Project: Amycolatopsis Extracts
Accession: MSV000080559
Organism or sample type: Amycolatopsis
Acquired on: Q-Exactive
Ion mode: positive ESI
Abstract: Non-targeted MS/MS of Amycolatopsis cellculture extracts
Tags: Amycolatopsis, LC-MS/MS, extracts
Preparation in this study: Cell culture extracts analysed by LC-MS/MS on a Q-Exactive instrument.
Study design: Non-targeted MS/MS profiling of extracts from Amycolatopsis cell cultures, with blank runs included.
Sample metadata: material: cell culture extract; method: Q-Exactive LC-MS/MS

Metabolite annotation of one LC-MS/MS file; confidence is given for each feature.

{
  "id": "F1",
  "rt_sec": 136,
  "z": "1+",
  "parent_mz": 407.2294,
  "ms2": [[86.0966, 1000, "C5H12N+"], [120.0808, 262, "C8H10N+"], [177.1023, 350, "C10H13N2O+"], [203.1391, 237, "C9H19N2O3+"], [205.0972, 184, "C11H13N2O2+"], [245.1282, 34], [318.1809, 46, "C17H24N3O3+ (C3H7NO2 lost)"], [407.2254, 33, "C20H31N4O5+ (precursor)"]]
}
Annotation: Likely formula C20H30N4O5 ([M+H]+, ion C20H31N4O5+). Class: Polypeptides. (p = 1.00)

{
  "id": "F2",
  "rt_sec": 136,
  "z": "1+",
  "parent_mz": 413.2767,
  "ms2": [[84.0809, 35], [86.0966, 111, "C5H12N+"], [126.0914, 101, "C7H12NO+"], [155.1179, 30], [157.1339, 50, "C8H17N2O+"], [229.1549, 1000, "C11H21N2O3+ (C9H16N2O2 lost)"], [254.1861, 75, "C13H24N3O2+ (C7H13NO3 lost)"], [282.1809, 45, "C14H24N3O3+ (C6H13NO2 lost)"]]
}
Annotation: Likely formula C20H36N4O5 ([M+H]+, ion C20H37N4O5+). Class: Polypeptides. (p = 0.94)

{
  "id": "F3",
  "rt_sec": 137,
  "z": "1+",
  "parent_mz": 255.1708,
  "ms2": [[97.0649, 174, "C6H9O+ (C7H14N2O2 lost)"], [112.1122, 81, "C7H14N+ (C6H9NO3 lost)"], [123.0553, 30, "C6H7N2O+ (C7H16O2 lost)"], [130.1228, 282, "C7H16NO+ (C6H7NO2 lost)"], [137.0713, 32, "C7H9N2O+ (C6H14O2 lost)"], [140.1071, 84, "C8H14NO+ (C5H9NO2 lost)"], [159.1144, 35], [166.1231, 128, "C10H16NO+ (C3H7NO2 lost)"], [181.1703, 25, "C11H21N2+ (C2H2O3 lost)"], [191.1187, 38, "C11H15N2O+ (C2H8O2 lost)"], [193.1343, 58, "C11H17N2O+ (C2H6O2 lost)"], [209.1290, 40, "C11H17N2O2+ (C2H6O lost)"], [209.1667, 86], [211.1443, 33, "C11H19N2O2+ (C2H4O lost)"], [227.1758, 72, "C12H23N2O2+ (CO lost)"], [237.1245, 136], [237.1599, 491, "C13H21N2O2+ (H2O lost)"], [255.1708, 1000, "C13H23N2O3+ (precursor)"]]
}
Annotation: Ion formula probably C13H23N2O3+. (p = 0.84).
Chance of each structure for C13H22N2O3 [M+H]+: CC(O)CCCCN1CC(=O)N2CCCC2C1=O 9%; CCC(O)CCCN1CC(=O)N2CCCC2C1=O 4%; other 87%

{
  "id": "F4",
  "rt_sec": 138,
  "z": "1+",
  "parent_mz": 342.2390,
  "ms2": [[86.0966, 162, "C5H12N+"], [183.1493, 192, "C10H19N2O+ (C7H13NO3 lost)"], [211.1442, 156, "C11H19N2O2+ (C6H13NO2 lost)"], [229.1548, 1000, "C11H21N2O3+ (C6H11NO lost)"], [342.2390, 195, "C17H32N3O4+ (precursor)"]]
}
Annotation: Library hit: diprotin A; C17H31N3O4; [M+H]+; CCC(C)C(N)C(=O)N1CCCC1C(=O)NC(C(=O)O)C(C)CC. No standard was run, so an isomer is possible. Compound class: Organic acids and derivatives / Carboxylic acids and derivatives.

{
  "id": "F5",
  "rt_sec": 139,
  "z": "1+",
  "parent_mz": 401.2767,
  "ms2": [[84.0810, 84, "C5H10N+"], [86.0966, 347, "C5H12N+"], [126.0914, 146, "C7H12NO+"], [127.0868, 148, "C6H11N2O+"], [136.0758, 457, "C8H10NO+"], [137.0793, 239], [143.1180, 865, "C7H15N2O+"], [157.1337, 339, "C8H17N2O+"], [171.1129, 1000, "C8H15N2O2+"], [185.1287, 340, "C9H17N2O2+"], [207.1131, 215, "C11H15N2O2+ (C8H22N2O3 lost)"], [208.1162, 193], [217.1549, 238, "C10H21N2O3+ (C9H16N2O2 lost)"], [225.1592, 117, "C12H21N2O2+ (C7H16N2O3 lost)"], [231.1705, 813, "C11H23N2O3+ (C8H14N2O2 lost)"], [239.1250, 90], [270.1810, 242, "C13H24N3O3+ (C6H13NO2 lost)"], [401.2775, 199, "C19H37N4O5+ (precursor)"]]
}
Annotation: Likely formula C19H36N4O5 ([M+H]+, ion C19H37N4O5+). (p = 0.95)

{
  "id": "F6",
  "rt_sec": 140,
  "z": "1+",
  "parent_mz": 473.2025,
  "ms2": [[87.0554, 62, "C3H7N2O+"], [120.0809, 90, "C8H10N+"], [136.0758, 255, "C8H10NO+"], [160.0759, 32], [166.0864, 132, "C9H12NO2+"], [177.1024, 68, "C10H13N2O+"], [178.0864, 124, "C10H12NO2+"], [213.1236, 39], [223.1080, 1000, "C11H15N2O3+"], [251.1027, 139, "C12H15N2O4+"], [308.1237, 55, "C14H18N3O5+ (C9H11NO2 lost)"]]
}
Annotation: Likely formula C23H28N4O7 ([M+H]+, ion C23H29N4O7+). Class: Polypeptides. (p = 1.00).
Chance of each structure for C23H28N4O7 [M+H]+: NC(CO)C(=O)NC(Cc1ccc(O)cc1)C(=O)NCC(=O)NC(Cc1ccccc1)C(=O)O (in silico) 24%; other 76%

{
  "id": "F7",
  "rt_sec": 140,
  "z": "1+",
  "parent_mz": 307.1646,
  "ms2": [[86.0966, 173, "C5H12N+"], [114.0914, 1000, "C6H12NO+ (C10H11NO3 lost)"], [120.0810, 32], [144.0809, 31], [162.0915, 66, "C10H12NO+ (C6H11NO3 lost)"], [166.0861, 30], [194.0812, 36], [208.0969, 185, "C11H14NO3+ (C5H9NO lost)"], [223.0870, 32], [261.1595, 34], [307.1647, 147, "C16H23N2O4+ (precursor)"]]
}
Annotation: Likely formula C16H22N2O4 ([M+H]+, ion C16H23N2O4+). (p = 0.99).
Chance of each structure for C16H22N2O4 [M+H]+: Acetyl-valyl-phenylalanine, CC(=O)NC(C(=O)NC(Cc1ccccc1)C(=O)O)C(C)C 7%; acetyl-phenylalanylvaline, CC(=O)NC(Cc1ccccc1)C(=O)NC(C(=O)O)C(C)C 6%; other 87%

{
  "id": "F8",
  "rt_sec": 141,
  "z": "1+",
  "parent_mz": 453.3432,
  "ms2": [[96.0808, 79, "C6H10N+"], [113.1073, 51, "C6H13N2+"], [114.0914, 258, "C6H12NO+"], [120.0808, 25, "C8H10N+"], [138.0222, 43], [209.1650, 323, "C12H21N2O+"], [213.1234, 90, "C10H17N2O3+"], [226.1915, 94, "C12H24N3O+"], [227.1755, 42, "C12H23N2O2+"], [228.1596, 93, "C12H22NO3+"], [291.1362, 91], [292.1446, 59], [322.2488, 307, "C18H32N3O2+ (C6H13NO2 lost)"], [339.2766, 35, "C18H35N4O2+ (C6H10O2 lost)"], [340.2602, 42, "C18H34N3O3+ (C6H11NO lost)"], [425.1948, 73], [435.3333, 611, "C24H43N4O3+ (H2O lost)"], [453.3435, 1000, "C24H45N4O4+ (precursor)"]]
}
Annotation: Ion formula C24H45N4O4+; adduct and structure open. Class: Lactams. (p = 0.99)

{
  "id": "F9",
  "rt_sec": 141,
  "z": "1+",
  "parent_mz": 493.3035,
  "ms2": [[86.0966, 1000, "C5H12N+"], [136.0757, 36], [171.1494, 527, "C9H19N2O+"], [182.0815, 111, "C9H12NO3+"], [185.1650, 70, "C10H21N2O+"], [199.1442, 649, "C10H19N2O2+"], [213.1598, 33], [249.0911, 32], [267.2059, 46, "C15H27N2O2+"], [295.1649, 473, "C15H23N2O4+ (C10H18N2O2 lost)"], [312.2285, 98, "C16H30N3O3+ (C9H11NO3 lost)"]]
}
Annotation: Likely formula C25H40N4O6 ([M+H]+, ion C25H41N4O6+). Class: Polypeptides. (p = 0.97).
Chance of each structure for C25H40N4O6 [M+H]+: CCC(C)C(NC(=O)C(NC(=O)C(N)C(C)C)C(C)C)C(=O)NC(Cc1ccc(O)cc1)C(=O)O (in silico) 13%; CC(C)CC(NC(=O)C(NC(=O)C(N)C(C)C)C(C)C)C(=O)NC(Cc1ccc(O)cc1)C(=O)O (in silico) 4%; other 83%

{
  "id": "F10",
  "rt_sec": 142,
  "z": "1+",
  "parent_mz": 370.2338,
  "ms2": [[84.0809, 128, "C5H10N+"], [86.0966, 46, "C5H12N+"], [98.0601, 33], [112.0758, 1000, "C6H10NO+"], [114.0552, 120, "C5H8NO2+"], [179.1542, 117, "C11H19N2+ (C7H13NO5 lost)"], [197.1647, 53, "C11H21N2O+ (C7H11NO4 lost)"], [207.1491, 68, "C12H19N2O+ (C6H13NO4 lost)"], [225.1600, 263, "C12H21N2O2+ (C6H11NO3 lost)"], [231.1707, 35], [235.1444, 96, "C13H19N2O2+ (C5H13NO3 lost)"], [249.0878, 35], [253.1549, 141, "C13H21N2O3+ (C5H11NO2 lost)"], [370.2345, 157, "C18H32N3O5+ (precursor)"]]
}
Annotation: Likely formula C18H31N3O5 ([M+H]+, ion C18H32N3O5+). (p = 0.86)

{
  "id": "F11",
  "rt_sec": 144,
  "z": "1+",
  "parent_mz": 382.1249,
  "ms2": [[121.0284, 239, "C7H5O2+"], [134.0600, 64, "C8H8NO+"], [147.0441, 34], [162.0550, 222, "C9H8NO2+"], [178.0500, 126, "C9H8NO3+"], [208.0603, 50, "C10H10NO4+ (C6H10N2O4 lost)"], [219.0770, 34], [231.0765, 43, "C12H11N2O3+ (C4H9NO5 lost)"], [248.1187, 67], [249.0869, 1000, "C12H13N2O4+ (C4H7NO4 lost)"], [259.0714, 41, "C13H11N2O4+ (C3H9NO4 lost)"], [277.0815, 240, "C13H13N2O5+ (C3H7NO3 lost)"], [295.0919, 47, "C13H15N2O6+ (C3H5NO2 lost)"], [346.1041, 50, "C16H16N3O6+ (2 H2O lost)"], [364.1137, 53, "C16H18N3O7+ (H2O lost)"], [382.1249, 418, "C16H20N3O8+ (precursor)"]]
}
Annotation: Likely formula C16H19N3O8 ([M+H]+, ion C16H20N3O8+). Class: Carboxylic acids and derivatives. (p = 0.98).
Chance of each structure for C16H19N3O8 [M+H]+: O=C(NC(CO)C(=O)NC(CO)C(=O)O)C1COC(c2ccccc2O)=N1 (in silico) 16%; other 84%

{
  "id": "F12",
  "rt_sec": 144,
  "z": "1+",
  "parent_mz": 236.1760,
  "ms2": [[120.0809, 25, "C8H10N+ (C5H12N2O lost)"], [122.0835, 19], [177.1387, 610, "C11H17N2+ (C2H5NO lost)"], [190.1591, 28], [194.1652, 124, "C11H20N3+ (C2H2O lost)"], [236.1761, 1000, "C13H22N3O+ (precursor)"]]
}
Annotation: Ion formula C13H22N3O+; adduct and structure open. (p = 0.99)

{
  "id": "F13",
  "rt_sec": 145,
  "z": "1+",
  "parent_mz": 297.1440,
  "ms2": [[81.0337, 79, "C5H5O+"], [99.0440, 35], [117.0911, 37], [118.0943, 32], [147.0916, 89, "C9H11N2+ (C5H10O5 lost)"], [163.0867, 330, "C9H11N2O+ (C5H10O4 lost)"], [175.0867, 1000, "C10H11N2O+ (C4H10O4 lost)"], [205.0976, 77, "C11H13N2O2+ (C3H8O3 lost)"], [215.1178, 70, "C13H15N2O+ (CH6O4 lost)"], [243.1128, 90, "C14H15N2O2+ (3 H2O lost)"], [252.1885, 67], [261.1235, 85, "C14H17N2O3+ (2 H2O lost)"], [279.1335, 383, "C14H19N2O4+ (H2O lost)"], [297.1442, 711, "C14H21N2O5+ (precursor)"]]
}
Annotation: Likely formula C14H20N2O5 ([M+H]+, ion C14H21N2O5+). Class: Benzimidazoles. (p = 0.99).
Chance of each structure for C14H20N2O5 [M+H]+: Cc1cc2[nH]c(=O)n(CC(O)C(O)C(O)CO)c2cc1C (in silico) 16%; other 84%

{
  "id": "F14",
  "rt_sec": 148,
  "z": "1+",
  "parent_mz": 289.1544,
  "ms2": [[130.0652, 43, "C9H8N+ (C7H13NO3 lost)"], [156.0809, 131, "C11H10N+ (C5H11NO3 lost)"], [158.0602, 181, "C10H8NO+ (C6H13NO2 lost)"], [200.0707, 34], [216.1386, 63, "C14H18NO+ (C2H3NO2 lost)"], [230.1178, 361, "C14H16NO2+ (C2H5NO lost)"], [243.1494, 53, "C15H19N2O+ (CH2O2 lost)"], [272.1279, 1000, "C16H18NO3+ (NH3 lost)"], [289.1541, 60, "C16H21N2O3+ (precursor)"]]
}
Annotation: Ion formula C16H21N2O3+; adduct and structure open. Class: Indoles and derivatives. (p = 0.99)

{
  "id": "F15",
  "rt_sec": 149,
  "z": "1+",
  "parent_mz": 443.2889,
  "ms2": [[86.0966, 117, "C5H12N+"], [183.1495, 35], [187.1442, 231, "C9H19N2O2+"], [215.1397, 54, "C10H19N2O3+"], [229.1549, 1000, "C11H21N2O3+"], [330.2023, 31], [443.2908, 55, "C21H39N4O6+ (precursor)"]]
}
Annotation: Likely formula C21H38N4O6 ([M+H]+, ion C21H39N4O6+). (p = 0.97)

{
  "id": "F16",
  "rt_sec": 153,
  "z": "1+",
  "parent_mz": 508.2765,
  "ms2": [[86.0966, 1000, "C5H12N+"], [101.0712, 58, "C4H9N2O+"], [120.0809, 56, "C8H10N+"], [129.0660, 33], [166.0865, 162, "C9H12NO2+"], [187.1443, 54, "C9H19N2O2+"], [197.1284, 60, "C10H17N2O2+"], [215.1394, 156, "C10H19N2O3+"], [221.1289, 39], [242.1500, 120, "C11H20N3O3+"], [249.1237, 40], [267.1338, 347, "C13H19N2O4+"], [325.1876, 36], [343.1979, 167, "C15H27N4O5+ (C9H11NO2 lost)"], [362.2072, 30], [490.2688, 39]]
}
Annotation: Likely formula C24H37N5O7 ([M+H]+, ion C24H38N5O7+). (p = 0.99)

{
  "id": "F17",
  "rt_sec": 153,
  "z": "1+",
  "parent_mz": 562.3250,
  "ms2": [[86.0966, 95, "C5H12N+"], [120.0809, 241, "C8H10N+"], [203.1027, 1000, "C8H15N2O4+"], [233.1650, 292, "C14H21N2O+"], [261.1597, 306, "C15H21N2O2+"], [263.1393, 91, "C14H19N2O3+"], [302.1721, 54, "C13H24N3O5+"], [360.2285, 32]]
}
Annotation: Likely formula C28H43N5O7 ([M+H]+, ion C28H44N5O7+). Class: Polypeptides. (p = 0.99)

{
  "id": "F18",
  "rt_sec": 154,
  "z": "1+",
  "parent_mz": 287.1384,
  "ms2": [[83.0493, 568, "C5H7O+"], [86.0966, 88, "C5H12N+"], [128.1071, 190, "C7H14NO+ (C9H5NO2 lost)"], [132.1018, 44, "C6H14NO2+ (C10H5NO lost)"], [142.1591, 90], [214.1230, 34], [228.1022, 448, "C14H14NO2+ (C2H5NO lost)"], [241.1337, 37], [270.1124, 1000, "C16H16NO3+ (NH3 lost)"], [287.1420, 48, "C16H19N2O3+ (precursor)"]]
}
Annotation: Likely formula C16H18N2O3 ([M+H]+, ion C16H19N2O3+). (p = 0.98)

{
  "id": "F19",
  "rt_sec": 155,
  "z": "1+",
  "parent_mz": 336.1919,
  "ms2": [[86.0966, 501, "C5H12N+"], [120.0809, 426, "C8H10N+"], [143.1180, 1000, "C7H15N2O+ (C10H11NO3 lost)"], [166.0864, 381, "C9H12NO2+ (C8H14N2O2 lost)"], [171.1129, 205, "C8H15N2O2+ (C9H11NO2 lost)"]]
}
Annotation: Likely formula C17H25N3O4 ([M+H]+, ion C17H26N3O4+). (p = 1.00).
Chance of each structure for C17H25N3O4 [M+H]+: Gly-Leu-Phe, CC(C)CC(NC(=O)CN)C(=O)NC(Cc1ccccc1)C(=O)O 20%; Leu-Gly-Phe, CC(C)CC(N)C(=O)NCC(=O)NC(Cc1ccccc1)C(=O)O 5%; Val-Ala-Phe, CC(NC(=O)C(N)C(C)C)C(=O)NC(Cc1ccccc1)C(=O)O 4%; other 71%

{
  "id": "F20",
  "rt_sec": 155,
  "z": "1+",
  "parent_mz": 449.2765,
  "ms2": [[86.0966, 1000, "C5H12N+"], [120.0808, 154, "C8H10N+"], [143.1180, 61, "C7H15N2O+"], [166.0864, 473, "C9H12NO2+"], [171.1128, 89, "C8H15N2O2+"], [185.1649, 988, "C10H21N2O+"], [191.1181, 56, "C11H15N2O+"], [213.1599, 615, "C11H21N2O2+"], [237.1235, 502, "C12H17N2O3+"], [284.1965, 140, "C14H26N3O3+ (C9H11NO2 lost)"]]
}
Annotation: Likely formula C23H36N4O5 ([M+H]+, ion C23H37N4O5+). Class: Polypeptides. (p = 0.97)
